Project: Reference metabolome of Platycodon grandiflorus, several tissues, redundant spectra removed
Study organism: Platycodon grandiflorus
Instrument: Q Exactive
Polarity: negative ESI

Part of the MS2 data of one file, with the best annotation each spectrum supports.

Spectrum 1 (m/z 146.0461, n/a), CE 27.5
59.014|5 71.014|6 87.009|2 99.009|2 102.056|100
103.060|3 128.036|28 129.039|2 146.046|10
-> glutamic acid, NC(CCC(=O)O)C(=O)O; C5H9NO4, [M-H]-. No standard was run. Likely class: Carboxylic acids and derivatives. Confidence 0.94.
Chance of each structure for C5H9NO4 [M-H]-: glutamic acid, NC(CCC(=O)O)C(=O)O (0.94); other (0.06)
Peaks: 146.046 C5H8NO4- precursor; 128.036 C5H6NO3-; 102.056 C4H8NO2-; 71.014 C3H3O2-; 59.014 C2H3O2- acetate or sugar cross-ring ion

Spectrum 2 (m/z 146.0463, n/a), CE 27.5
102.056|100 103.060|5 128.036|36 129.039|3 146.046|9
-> [M-H]- of glutamic acid (C5H9NO4); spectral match. NC(CCC(=O)O)C(=O)O. Belongs to Organic acids and derivatives > Carboxylic acids and derivatives.
Peaks: 146.046 C5H8NO4- precursor; 128.036 C5H6NO3-; 102.056 C4H8NO2-

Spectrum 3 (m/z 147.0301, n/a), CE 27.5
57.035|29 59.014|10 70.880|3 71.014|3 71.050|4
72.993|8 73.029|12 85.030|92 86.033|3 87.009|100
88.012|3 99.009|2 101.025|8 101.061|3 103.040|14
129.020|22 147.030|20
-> [M-H]-, C5H8O5, CC(O)(CC(=O)O)C(=O)O, Citramalic acid [level 2].
Peaks: 147.030 C5H7O5- precursor; 129.020 C5H5O4-; 103.040 C4H7O3-; 101.025 C4H5O3-; 87.009 C3H3O3-; 85.030 C4H5O2-; 59.014 C2H3O2- acetate or sugar cross-ring ion; 57.035 C3H5O-

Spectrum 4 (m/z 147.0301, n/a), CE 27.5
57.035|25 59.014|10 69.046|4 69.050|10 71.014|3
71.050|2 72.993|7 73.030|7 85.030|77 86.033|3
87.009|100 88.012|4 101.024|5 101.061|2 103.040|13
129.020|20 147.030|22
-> [M-H]- of Citramalic acid (C5H8O5); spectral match. CC(O)(CC(=O)O)C(=O)O Stereochemistry is not determined.
Peaks: 147.030 C5H7O5- precursor; 129.020 C5H5O4-; 103.040 C4H7O3-; 101.024 C4H5O3-; 87.009 C3H3O3-; 85.030 C4H5O2-; 59.014 C2H3O2- acetate or sugar cross-ring ion; 57.035 C3H5O-

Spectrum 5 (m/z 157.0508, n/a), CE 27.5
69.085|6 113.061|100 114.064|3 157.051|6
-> Ion C7H9O4-, likely [M-H]- of C7H10O4; structure open. Confidence 0.98.
Chance of each structure for C7H10O4 [M-H]-: 2-ethylpent-2-enedioic acid, CCC(=CCC(=O)O)C(=O)O (0.08); hept-2-enedioic acid, O=C(O)C=CCCCC(=O)O (0.06); other (0.86)
Peaks: 157.051 C7H9O4- precursor; 113.061 C6H9O2-

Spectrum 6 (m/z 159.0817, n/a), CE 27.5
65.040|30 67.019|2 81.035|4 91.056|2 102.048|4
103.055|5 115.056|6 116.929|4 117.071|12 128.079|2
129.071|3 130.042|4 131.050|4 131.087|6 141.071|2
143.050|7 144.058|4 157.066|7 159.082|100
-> Ion C11H11O-, likely [M-H]- of C11H12O; structure open. Confidence 0.99.
Chance of each structure for C11H12O [M-H]-: 3-[(1E,3E)-penta-1,3-dienyl]phenol, CC=CC=Cc1cccc(O)c1 (0.09); 3-cyclopent-2-en-1-ylphenol, Oc1cccc(C2C=CCC2)c1 (0.08); 1-phenylpenta-1,3-dien-3-ol, CC=C(O)C=Cc1ccccc1 (0.05); 4,9-dihydro-3H-benzo[7]annulen-2-ol, OC1=CC2=C(C=CC=CC2)CC1 (0.03); other (0.75)
Peaks: 159.082 C11H11O- precursor; 144.058 C10H8O-•; 143.050 C10H7O-; 141.071 C11H9-; 131.087 C10H11-; 131.050 C9H7O-; 130.042 C9H6O-•; 129.071 C10H9-; 117.071 C9H9-; 115.056 C9H7-; 103.055 C8H7-; 102.048 C8H6-•; 91.056 C7H7-; 81.035 C5H5O-; 67.019 C4H3O-; 65.040 C5H5-

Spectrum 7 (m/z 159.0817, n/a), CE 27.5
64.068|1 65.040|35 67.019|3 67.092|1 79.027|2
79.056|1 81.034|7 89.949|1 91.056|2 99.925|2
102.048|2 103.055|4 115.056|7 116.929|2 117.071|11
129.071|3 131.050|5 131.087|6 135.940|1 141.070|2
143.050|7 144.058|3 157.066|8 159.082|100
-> Ion C11H11O-, likely [M-H]- of C11H12O; structure open. Confidence 0.99.
Chance of each structure for C11H12O [M-H]-: 3-[(1E,3E)-penta-1,3-dienyl]phenol, CC=CC=Cc1cccc(O)c1 (0.09); 3-cyclopent-2-en-1-ylphenol, Oc1cccc(C2C=CCC2)c1 (0.08); 1-phenylpenta-1,3-dien-3-ol, CC=C(O)C=Cc1ccccc1 (0.05); 4,9-dihydro-3H-benzo[7]annulen-2-ol, OC1=CC2=C(C=CC=CC2)CC1 (0.03); other (0.75)
Peaks: 159.082 C11H11O- precursor; 143.050 C10H7O-; 131.087 C10H11-; 131.050 C9H7O-; 129.071 C10H9-; 117.071 C9H9-; 115.056 C9H7-; 103.055 C8H7-; 91.056 C7H7-; 81.034 C5H5O-; 67.019 C4H3O-; 65.040 C5H5-

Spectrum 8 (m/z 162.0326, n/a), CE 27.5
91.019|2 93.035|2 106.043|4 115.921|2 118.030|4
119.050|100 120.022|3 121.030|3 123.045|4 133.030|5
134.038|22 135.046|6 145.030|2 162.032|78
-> Unassigned.

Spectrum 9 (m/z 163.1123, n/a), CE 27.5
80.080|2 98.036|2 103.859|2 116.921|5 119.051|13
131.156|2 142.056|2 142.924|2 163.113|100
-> Unassigned.

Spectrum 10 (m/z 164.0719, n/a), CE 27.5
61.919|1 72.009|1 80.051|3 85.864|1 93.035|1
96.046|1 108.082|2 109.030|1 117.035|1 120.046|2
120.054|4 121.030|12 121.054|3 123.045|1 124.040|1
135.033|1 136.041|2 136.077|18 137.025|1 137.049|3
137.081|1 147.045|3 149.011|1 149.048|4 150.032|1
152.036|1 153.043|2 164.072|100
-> Ion C9H10NO2-, likely [M-H]- of C9H11NO2; structure open. Confidence 0.97.
Peaks: 164.072 C9H10NO2- precursor; 149.048 C8H7NO2-•; 147.045 C9H7O2-; 137.049 C7H7NO2-•; 136.077 C8H10NO-; 136.041 C7H6NO2-; 124.040 C6H6NO2-; 121.054 C7H7NO-•; 121.030 C7H5O2-; 120.046 C7H6NO-; 108.082 C7H10N-; 96.046 C5H6NO-; 80.051 C5H6N-; 72.009 C2H2NO2-

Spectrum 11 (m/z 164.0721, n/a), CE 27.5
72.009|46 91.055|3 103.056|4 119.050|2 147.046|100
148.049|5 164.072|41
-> Phenylalanine, C9H11NO2, [M-H]-, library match (level 2). SMILES NC(Cc1ccccc1)C(=O)O Stereochemistry is not determined. Belongs to Carboxylic acids and derivatives.
Peaks: 164.072 C9H10NO2- precursor; 147.046 C9H7O2-; 119.050 C8H7O-; 103.056 C8H7-; 91.055 C7H7- (*Cc1ccccc1); 72.009 C2H2NO2-

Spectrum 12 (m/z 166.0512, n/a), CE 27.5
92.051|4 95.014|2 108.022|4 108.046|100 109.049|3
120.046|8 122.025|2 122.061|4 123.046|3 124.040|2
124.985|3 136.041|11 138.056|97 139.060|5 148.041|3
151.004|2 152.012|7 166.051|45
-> The ion is C8H8NO3-. Confidence 1.00.
Peaks: 166.051 C8H8NO3- precursor; 138.056 C7H8NO2-; 136.041 C7H6NO2-; 120.046 C7H6NO-; 108.046 C6H6NO-

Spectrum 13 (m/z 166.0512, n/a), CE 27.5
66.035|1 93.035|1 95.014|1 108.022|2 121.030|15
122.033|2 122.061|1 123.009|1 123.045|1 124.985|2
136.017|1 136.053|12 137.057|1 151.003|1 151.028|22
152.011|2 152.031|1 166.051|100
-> The ion is C8H8NO3-. Confidence 1.00.
Peaks: 166.051 C8H8NO3- precursor; 151.028 C7H5NO3-•; 121.030 C7H5O2-; 93.035 C6H5O-

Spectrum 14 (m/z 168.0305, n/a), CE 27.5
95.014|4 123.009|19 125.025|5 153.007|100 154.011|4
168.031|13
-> Ion C7H6NO4-, likely [M-H]- of C7H7NO4; structure open. Confidence 0.98.
Chance of each structure for C7H7NO4 [M-H]-: 2-Methoxy-4-nitrophenol, COc1cc([N+](=O)[O-])ccc1O (0.08); 2-Methoxy-5-nitrophenol, COc1ccc([N+](=O)[O-])cc1O (0.07); other (0.85)
Peaks: 168.031 C7H6NO4- precursor; 125.025 C6H5O3-; 95.014 C5H3O2-

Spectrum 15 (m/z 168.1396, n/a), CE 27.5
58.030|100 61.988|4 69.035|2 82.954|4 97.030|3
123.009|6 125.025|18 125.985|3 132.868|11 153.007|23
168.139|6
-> Ion C10H18NO-, likely [M-H]- of C10H19NO; structure open. Confidence 0.96.
Peaks: 168.139 C10H18NO- precursor; 58.030 C2H4NO-

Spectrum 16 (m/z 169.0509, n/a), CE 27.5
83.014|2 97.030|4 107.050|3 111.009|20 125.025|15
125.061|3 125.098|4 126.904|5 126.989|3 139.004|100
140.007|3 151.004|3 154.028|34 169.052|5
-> Ion C8H9O4-, likely [M-H]- of C8H10O4; structure open. Confidence 0.99.
Chance of each structure for C8H10O4 [M-H]-: COc1cc(O)cc(OC)c1O (0.08); 4,5-dimethoxybenzene-1,3-diol, COc1cc(O)cc(O)c1OC (0.06); other (0.86)
Peaks: 169.052 C8H9O4- precursor; 154.028 C7H6O4-•; 125.025 C6H5O3-; 111.009 C5H3O3-

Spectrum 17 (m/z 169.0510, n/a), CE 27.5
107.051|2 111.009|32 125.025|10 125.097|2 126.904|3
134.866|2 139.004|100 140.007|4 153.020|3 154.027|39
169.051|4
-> Ion C8H9O4-, likely [M-H]- of C8H10O4; structure open. Confidence 0.99.
Chance of each structure for C8H10O4 [M-H]-: COc1cc(O)cc(OC)c1O (0.08); 4,5-dimethoxybenzene-1,3-diol, COc1cc(O)cc(O)c1OC (0.06); other (0.86)
Peaks: 169.051 C8H9O4- precursor; 154.027 C7H6O4-•; 125.025 C6H5O3-; 111.009 C5H3O3-

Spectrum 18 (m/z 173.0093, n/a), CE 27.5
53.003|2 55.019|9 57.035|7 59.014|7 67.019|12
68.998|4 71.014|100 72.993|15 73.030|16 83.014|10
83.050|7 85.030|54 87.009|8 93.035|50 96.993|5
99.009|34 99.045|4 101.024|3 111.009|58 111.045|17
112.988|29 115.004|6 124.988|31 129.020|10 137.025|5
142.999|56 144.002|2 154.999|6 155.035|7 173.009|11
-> Tentative: Dehydroascorbic acid (C6H6O6, [M-H]-), O=C1OC(C(O)CO)C(=O)C1=O, or a close isomer. Belongs to Lactones.
Peaks: 173.009 C6H5O6- precursor; 142.999 C5H3O5-; 129.020 C5H5O4-; 115.004 C4H3O4-; 112.988 C4HO4-; 111.009 C5H3O3-; 99.009 C4H3O3-; 96.993 C4HO3-; 87.009 C3H3O3-; 85.030 C4H5O2-; 83.014 C4H3O2-; 73.030 C3H5O2-; 72.993 C2HO3-; 71.014 C3H3O2-; 68.998 C3HO2-; 67.019 C4H3O-; 59.014 C2H3O2-; 57.035 C3H5O-; 55.019 C3H3O-; 53.003 C3HO-
